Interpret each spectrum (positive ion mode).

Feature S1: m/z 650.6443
252.2676: 6 (C17H34N+); 264.2682: 54 (C18H34N+); 282.2786: 11 (C18H36NO+); 602.6219: 4; 614.6200: 16 (C42H80NO+ (loss of 2 H2O)); 632.6324: 100 (C42H82NO2+ (loss of H2O)); 650.6436: 21 (precursor)
Interpretation: Level 3: Cer 18:1;O2/24:0 | C42H83NO3 | [M+H]+. Double-bond positions are not determined. tR 8.9 min.

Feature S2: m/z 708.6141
59.0620: 16; 245.2242: 1; 263.2383: 2 (C18H31O+); 264.2696: 1; 265.2493: 1; 409.3295: 22 (C25H45O4+); 411.3455: 39 (C25H47O4+); 435.3452: 22 (C27H47O4+); 437.3590: 4; 463.3766: 11 (C29H51O4+); 491.4077: 10 (C31H55O4+); 519.4382: 6 (C33H59O4+); 521.4507: 2; 547.4670: 10; 575.4998: 19 (C37H67O4+); 603.5345: 10 (C39H71O4+); 607.3784: 1; 632.6334: 3; 691.5990: 1; 706.3293: 2; 708.6126: 100 (precursor)
Interpretation: Lipid: TG 40:2 (C43H78O6, [M+NH4]+). Sum composition; the individual chains are not resolved. tR 8.9 min.

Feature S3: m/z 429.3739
71.0888: 1; 137.0940: 1; 139.1105: 1; 149.0943: 3; 159.1169: 1 (C12H15+); 161.1311: 1; 163.1112: 5 (C11H15O+); 165.0910: 24 (C10H13O2+); 175.1108: 1 (C12H15O+); 176.0852: 1; 177.0879: 4; 177.1265: 1 (C12H17O+); 185.1230: 1; 191.1058: 3 (C12H15O2+); 201.1336: 1; 205.1224: 4 (C13H17O2+); 219.1357: 1; 233.1521: 2 (C15H21O2+); 310.2859: 2; 401.3328: 2; 411.3581: 2; 429.3707: 100 (precursor)
Interpretation: The ion is C29H49O2+. Likely class: Prenol lipids. tR 9.1 min.
Candidates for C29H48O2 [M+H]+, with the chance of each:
  Cc1c(C)c2c(c(C)c1O)CCC(C)(C=CCC(C)CCCC(C)CCCC(C)C)O2 26%
  something else 74%

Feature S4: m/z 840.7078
259.2042: 1 (C18H27O+); 261.2198: 1 (C18H29O+); 285.2418: 1 (C17H33O3+); 287.2353: 1 (C20H31O+); 337.2728: 2 (C21H37O3+); 519.4388: 12 (C33H59O4+); 521.4537: 2 (C33H61O4+); 541.4233: 2 (C35H57O4+); 543.4393: 10 (C35H59O4+); 545.4550: 15 (C35H61O4+); 547.4695: 12 (C35H63O4+); 567.4385: 1 (C37H59O4+); 569.4536: 3 (C37H61O4+); 573.4854: 3 (C37H65O4+); 595.4698: 9 (C39H63O4+); 597.4866: 3 (C39H65O4+); 599.5017: 8 (C39H67O4+); 601.5187: 3 (C39H69O4+); 623.5004: 3 (C41H67O4+); 805.6697: 1 (C53H89O5+ (loss of H2O + NH3)); 823.6782: 14 (C53H91O6+ (loss of NH3)); 840.7067: 100 (precursor)
Interpretation: Level 3: TG 50:6 | C53H90O6 | [M+NH4]+. tR 9.6 min.

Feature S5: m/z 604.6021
224.2371: 3 (C15H30N+); 236.2371: 27 (C16H30N+); 250.2528: 4 (C17H32N+); 252.2680: 4 (C17H34N+); 254.2473: 4 (C16H32NO+); 264.2687: 38 (C18H34N+); 268.2632: 1; 282.2793: 6 (C18H36NO+); 340.3560: 1; 368.3886: 1; 574.5913: 3 (C39H76NO+ (loss of CH2O)); 586.5911: 12 (C40H76NO+ (loss of H2O)); 604.6018: 100 (precursor)
Interpretation: The ion is C40H78NO2+. Likely class: Sphingolipids. tR 8.5 min.

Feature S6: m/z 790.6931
183.1734: 1; 261.2206: 6 (C18H29O+); 263.2361: 2 (C18H31O+); 317.2473: 2; 491.4095: 42 (C31H55O4+); 493.4247: 57 (C31H57O4+); 495.4403: 46 (C31H59O4+); 517.4252: 42 (C33H57O4+); 519.4403: 15 (C33H59O4+); 521.4559: 3 (C33H61O4+); 545.4564: 24 (C35H61O4+); 547.4716: 7 (C35H63O4+); 573.4875: 47 (C37H65O4+); 575.5031: 13 (C37H67O4+); 601.5189: 37 (C39H69O4+); 603.5341: 2 (C39H71O4+); 755.6550: 6 (C49H87O5+ (loss of H2O + NH3)); 773.6649: 21 (C49H89O6+ (loss of NH3)); 788.1479: 2; 790.6901: 100 (precursor)
Interpretation: [M+NH4]+ of TG 46:3, C49H88O6 (rule-based lipid annotation). tR 9.6 min.

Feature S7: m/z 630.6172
252.2677: 5 (C17H34N+); 262.2521: 4 (C18H32N+); 264.2685: 48 (C18H34N+); 282.2788: 8 (C18H36NO+); 600.6097: 3 (C41H78NO+ (loss of CH2O)); 612.6071: 11 (C42H78NO+ (loss of H2O)); 630.6190: 100 (precursor)
Interpretation: Fragments are those of a ceramide. Mass fits Cer 18:1;O2/24:1, C42H81NO3, as [M+H-H2O]+. tR 8.5 min.

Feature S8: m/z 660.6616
252.2686: 2 (C17H34N+); 264.2690: 23 (C18H34N+); 278.2860: 2; 280.3000: 2 (C19H38N+); 282.2800: 3 (C18H36NO+); 292.3006: 23 (C20H38N+); 310.3119: 4 (C20H40NO+); 361.3581: 1; 368.3907: 1; 396.4184: 1; 630.6568: 2 (C43H84NO+ (loss of CH2O)); 642.6492: 16; 658.5487: 1; 660.6652: 100 (precursor)
Interpretation: Cer 44:1;O2, C44H87NO3, [M+H-H2O]+; ceramide by its class-specific fragments. tR 9.3 min.

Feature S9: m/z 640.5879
264.2651: 2; 339.2894: 23 (C21H39O3+); 341.3048: 23 (C21H41O3+); 605.5497: 100 (C39H73O4+ (loss of H2O + NH3)); 623.5591: 4 (C39H75O5+ (loss of NH3)); 640.5869: 24 (precursor)
Interpretation: [M+NH4]+ of DG 18:0_18:1, C39H74O5 (rule-based lipid annotation). Double-bond positions are not determined. tR 8.5 min.

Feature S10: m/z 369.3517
81.0710: 2; 95.0864: 3 (C7H11+); 109.1014: 3 (C8H13+); 119.0852: 3 (C9H11+); 121.1011: 2 (C9H13+); 133.1005: 3 (C10H13+); 135.1165: 7 (C10H15+); 147.1162: 13 (C11H15+); 149.1319: 4 (C11H17+); 161.1317: 11 (C12H17+); 175.1477: 5 (C13H19+); 189.1634: 2 (C14H21+); 201.1642: 2 (C15H21+); 203.1787: 2 (C15H23+); 215.1787: 4 (C16H23+); 229.1960: 2 (C17H25+); 233.2258: 3 (C17H29+); 243.2105: 4 (C18H27+); 257.2268: 3 (C19H29+); 259.2426: 4 (C19H31+); 287.2730: 3 (C21H35+ (loss of C6H10)); 369.3524: 100 (precursor)
Interpretation: The ion is C27H45+. Likely class: Steroids and steroid derivatives. tR 9.3 min.

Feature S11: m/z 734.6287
183.1735: 1; 184.0727: 3; 261.2210: 3 (C18H29O+); 263.2369: 1 (C18H31O+); 317.2469: 1 (C21H33O2+); 435.3466: 13 (C27H47O4+); 437.3620: 19 (C27H49O4+); 439.3776: 19 (C27H51O4+); 461.3625: 6 (C29H49O4+); 463.3777: 2 (C29H51O4+); 489.3941: 8 (C31H53O4+); 517.4248: 13 (C33H57O4+); 519.4397: 1; 545.4562: 7 (C35H61O4+); 547.4715: 2 (C35H63O4+); 573.4874: 7 (C37H65O4+); 575.5024: 1; 601.5179: 10 (C39H69O4+); 672.6240: 2; 699.5929: 2 (C45H79O5+ (loss of H2O + NH3)); 717.6038: 7 (C45H81O6+ (loss of NH3)); 734.6297: 100 (precursor)
Interpretation: triacylglycerol; TG 42:3; C45H80O6; [M+NH4]+. Only the total of carbons and double bonds is known. tR 9.0 min.

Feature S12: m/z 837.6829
654.6146: 16; 778.6066: 32 (C44H86NNaO6P+ (loss of C3H9N)); 834.9739: 2; 837.6794: 100 (precursor)
Interpretation: [M+Na]+ of SM 42:1;O2, C47H95N2O6P. tR 8.4 min.

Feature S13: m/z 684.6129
239.2362: 2; 383.3160: 15 (C23H43O4+); 411.3465: 74 (C25H47O4+); 439.3782: 22 (C27H51O4+); 467.4096: 16 (C29H55O4+); 495.4420: 8 (C31H59O4+); 523.4725: 20 (C33H63O4+); 551.5037: 29 (C35H67O4+); 579.5317: 2; 684.6165: 100 (precursor)
Interpretation: Lipid: TG 38:0 (C41H78O6, [M+NH4]+). tR 9.2 min.

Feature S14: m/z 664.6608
264.2680: 10 (C18H34N+); 266.2834: 3; 278.2838: 36 (C19H36N+); 296.2953: 6 (C19H38NO+); 616.6385: 3; 628.6395: 10 (C43H82NO+ (loss of 2 H2O)); 646.6497: 100 (C43H84NO2+ (loss of H2O)); 664.6588: 22 (precursor)
Interpretation: Ion C43H86NO3+, likely [M+H]+ of C43H85NO3; structure open. Likely class: Sphingolipids. tR 9.1 min.

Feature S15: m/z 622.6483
254.2820: 2; 268.2992: 27 (C18H38N+); 272.2976: 1; 282.3153: 1; 286.3094: 4 (C18H40NO+); 354.3732: 10 (C23H48NO+); 368.3910: 2; 528.9000: 1; 604.6381: 27 (C41H82NO+ (loss of H2O)); 605.6242: 1; 620.6809: 1; 622.6479: 100 (precursor)
Interpretation: Ion C41H84NO2+, likely [M+H]+ of C41H83NO2; structure open. tR 9.2 min.
Candidates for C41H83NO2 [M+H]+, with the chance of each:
  CCCCCCCCCCCCCCCCCCCCCCC(=O)NC(C)C(O)CCCCCCCCCCCCCCC (in silico) 19%
  something else 81%

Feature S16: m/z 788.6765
184.0725: 9; 261.2206: 2 (C18H29O+); 263.2365: 1; 489.3934: 15 (C31H53O4+); 491.4090: 23 (C31H55O4+); 493.4250: 20 (C31H57O4+); 515.4091: 3 (C33H55O4+); 517.4250: 4 (C33H57O4+); 519.4401: 2 (C33H59O4+); 521.4575: 1; 543.4401: 2 (C35H59O4+); 545.4560: 2 (C35H61O4+); 547.4721: 1; 571.4716: 4 (C37H63O4+); 573.4872: 4 (C37H65O4+); 575.5028: 1 (C37H67O4+); 599.5031: 18 (C39H67O4+); 601.5175: 7 (C39H69O4+); 753.6392: 2 (C49H85O5+ (loss of H2O + NH3)); 771.6489: 11 (C49H87O6+ (loss of NH3)); 786.1333: 1; 788.6736: 100 (precursor)
Interpretation: triacylglycerol; TG 46:4; C49H86O6; [M+NH4]+. Sum composition; the individual chains are not resolved. tR 9.4 min.

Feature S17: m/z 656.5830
57.0725: 2; 155.1389: 2; 211.2059: 1; 221.2302: 1; 239.2354: 1; 250.2540: 1; 264.2687: 8 (C18H34N+); 268.2634: 1; 341.3054: 2 (C21H41O3+); 383.3134: 40 (C23H43O4+); 411.3453: 18 (C25H47O4+); 439.3766: 39 (C27H51O4+); 467.4093: 20 (C29H55O4+); 495.4374: 23 (C31H59O4+); 523.4739: 7; 551.4993: 2; 591.3764: 2; 596.8796: 1; 621.5692: 2; 638.6218: 3; 639.4312: 2; 656.5804: 100 (precursor)
Interpretation: [M+NH4]+ of TG 36:0, C39H74O6 (rule-based lipid annotation). tR 8.7 min.

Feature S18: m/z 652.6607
264.2680: 3; 266.2836: 4 (C18H36N+); 268.2979: 1 (C18H38N+); 284.2937: 11 (C18H38NO+); 302.3046: 5 (C18H40NO2+); 368.3871: 3 (C24H50NO+); 616.6385: 4 (C42H82NO+ (loss of 2 H2O)); 634.6473: 61 (C42H84NO2+ (loss of H2O)); 652.6589: 100 (precursor)
Interpretation: Lipid Cer 42:0;O2 (C42H85NO3, [M+H]+), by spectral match. Only the total of carbons and double bonds is known. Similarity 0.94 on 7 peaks. tR 9.1 min.

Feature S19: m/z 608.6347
268.2994: 33 (C18H38N+); 286.3090: 5 (C18H40NO+); 340.3572: 10 (C22H46NO+); 590.6210: 32 (C40H80NO+ (loss of H2O)); 608.6329: 100 (precursor)
Interpretation: Ion C40H82NO2+, likely [M+H]+ of C40H81NO2; structure open. tR 8.9 min.
Candidates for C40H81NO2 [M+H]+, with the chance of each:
  N-[(2S,3R)-3-hydroxyoctadecan-2-yl]docosanamide, CCCCCCCCCCCCCCCCCCCCCC(=O)NC(C)C(O)CCCCCCCCCCCCCCC 30%
  CCCCCCCCCCCCCCCCCCCCCC(=O)NC(CO)CCCCCCCCCCCCCCCC (in silico) 5%
  something else 65%

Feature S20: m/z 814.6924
184.0728: 4; 257.2102: 1; 259.2061: 1 (C18H27O+); 261.2205: 2 (C18H29O+); 493.4252: 1 (C31H57O4+); 515.4092: 2 (C33H55O4+); 517.4254: 18 (C33H57O4+); 519.4409: 22 (C33H59O4+); 521.4562: 8 (C33H61O4+); 541.4230: 1 (C35H57O4+); 543.4402: 3 (C35H59O4+); 545.4543: 1 (C35H61O4+); 547.4711: 1 (C35H63O4+); 569.4551: 3 (C37H61O4+); 571.4713: 2 (C37H63O4+); 573.4872: 1 (C37H65O4+); 575.5012: 1; 597.4873: 20 (C39H65O4+); 599.5048: 3 (C39H67O4+); 779.6544: 2 (C51H87O5+ (loss of H2O + NH3)); 797.6652: 16 (C51H89O6+ (loss of NH3)); 814.6917: 100 (precursor)
Interpretation: triacylglycerol; TG 48:5; C51H88O6; [M+NH4]+. tR 9.5 min.

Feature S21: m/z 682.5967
264.2664: 4; 265.2494: 3; 282.2792: 5 (C18H36NO+); 292.2969: 3; 300.2883: 8 (C18H38NO2+); 318.2994: 5 (C18H40NO3+); 381.2947: 7; 383.3140: 24 (C23H43O4+); 385.3446: 14; 409.3300: 23 (C25H45O4+); 411.3471: 4; 437.3587: 6; 465.4026: 4; 495.4407: 4 (C31H59O4+); 523.4697: 8 (C33H63O4+); 549.4897: 3; 577.5161: 20 (C37H69O4+); 646.6501: 13; 664.6572: 63; 665.4575: 8; 673.6271: 100; 682.5984: 82 (precursor)
Interpretation: triacylglycerol; TG 38:1; C41H76O6; [M+NH4]+. tR 8.9 min.

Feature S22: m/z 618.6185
238.2519: 2; 250.2524: 20 (C17H32N+); 252.2682: 6 (C17H34N+); 264.2685: 57 (C18H34N+); 268.2632: 3 (C17H34NO+); 282.2789: 10 (C18H36NO+); 354.3726: 2; 588.6060: 4 (C40H78NO+ (loss of CH2O)); 600.6061: 15 (C41H78NO+ (loss of H2O)); 616.6302: 1; 618.6168: 100 (precursor)
Interpretation: The ion is C41H80NO2+. tR 8.7 min.

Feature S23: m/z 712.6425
239.2363: 2; 411.3462: 3; 439.3775: 72 (C27H51O4+); 467.4092: 40 (C29H55O4+); 495.4401: 51 (C31H59O4+); 523.4714: 32 (C33H63O4+); 551.5019: 13 (C35H67O4+); 712.6451: 100 (precursor)
Interpretation: Level 3: TG 40:0 | C43H82O6 | [M+NH4]+. tR 9.4 min.

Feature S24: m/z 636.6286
250.2517: 15 (C17H32N+); 252.2672: 4 (C17H34N+); 264.2677: 46 (C18H34N+); 268.2634: 2; 282.2785: 7 (C18H36NO+); 588.6052: 3; 600.6047: 9 (C41H78NO+ (loss of 2 H2O)); 618.6176: 100 (C41H80NO2+ (loss of H2O)); 636.6282: 21 (precursor)
Interpretation: ceramide; Cer 41:1;O2; C41H81NO3; [M+H]+. Only the total of carbons and double bonds is known. tR 8.7 min.

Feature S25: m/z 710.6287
239.2363: 1; 265.2512: 1; 409.3304: 2; 411.3472: 38 (C25H47O4+); 437.3632: 44 (C27H49O4+); 439.3777: 8 (C27H51O4+); 465.3940: 14 (C29H53O4+); 467.4092: 2 (C29H55O4+); 493.4249: 7 (C31H57O4+); 495.4428: 3 (C31H59O4+); 521.4573: 5 (C33H61O4+); 523.4722: 6 (C33H63O4+); 549.4894: 12 (C35H65O4+); 577.5204: 30 (C37H69O4+); 692.6946: 2; 693.6031: 1; 710.6313: 100 (precursor)
Interpretation: triacylglycerol; TG 40:1; C43H80O6; [M+NH4]+. Sum composition; the individual chains are not resolved. tR 9.2 min.

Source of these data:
Sample origin: Homo sapiens
Preparation in this study: Serum lipid extraction.
Study design: Serum lipidomics of patients with secondary progressive multiple sclerosis (SPMS) compared with benign multiple sclerosis (BMS). The aim is to find lipid biomarkers that distinguish SPMS from BMS. Pooled plasma, lipid standards and experiment pool runs serve as controls.
Sample: method: LC-QTOF positive mode; clinical group: secondary progressive multiple sclerosis; material: serum
Dataset: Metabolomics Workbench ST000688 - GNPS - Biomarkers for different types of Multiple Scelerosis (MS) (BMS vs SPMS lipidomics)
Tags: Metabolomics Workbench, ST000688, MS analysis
